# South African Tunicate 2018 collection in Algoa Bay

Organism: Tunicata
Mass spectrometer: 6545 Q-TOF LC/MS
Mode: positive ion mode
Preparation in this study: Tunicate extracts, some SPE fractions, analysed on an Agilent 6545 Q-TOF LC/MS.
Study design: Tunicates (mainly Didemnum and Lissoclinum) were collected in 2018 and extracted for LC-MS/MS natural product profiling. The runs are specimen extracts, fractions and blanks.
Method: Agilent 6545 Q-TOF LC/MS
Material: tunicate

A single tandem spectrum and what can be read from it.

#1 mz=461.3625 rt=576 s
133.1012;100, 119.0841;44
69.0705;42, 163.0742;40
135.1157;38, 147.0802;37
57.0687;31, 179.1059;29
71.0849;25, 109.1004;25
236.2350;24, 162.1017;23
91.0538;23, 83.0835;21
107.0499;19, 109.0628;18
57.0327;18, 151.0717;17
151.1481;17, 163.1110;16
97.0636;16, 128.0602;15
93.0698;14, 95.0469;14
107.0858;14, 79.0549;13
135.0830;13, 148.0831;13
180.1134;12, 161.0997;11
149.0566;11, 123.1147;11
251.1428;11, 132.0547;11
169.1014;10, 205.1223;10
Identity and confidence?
Composition C29H49O4+; not identified further.
Chance of each structure for C29H48O4 [M+H]+: Lexacalcitol, C=C1C(=CC=C2CCCC3(C)C2CCC3C(C)OCCCC(O)(CC)CC)CC(O)CC1O 46%; CC(=O)OC1CCC2(C)C3CCC4(C)C(C(C)CCCC(C)C)CCC4C3CC(=O)C2(O)C1 4%; something else 50%
Assigned peaks: 251.1428 C18H19O+; 205.1223 C13H17O2+; 180.1134 C11H16O2+•; 179.1059 C11H15O2+; 169.1014 C13H13+; 163.1110 C11H15O+; 151.1481 C11H19+; 147.0802 C10H11O+; 133.1012 C10H13+; 109.1004 C8H13+; 107.0858 C8H11+; 107.0499 C7H7O+; 93.0698 C7H9+; 91.0538 C7H7+; 79.0549 C6H7+; 71.0849 C5H11+; 69.0705 C5H9+; 57.0327 C3H5O+
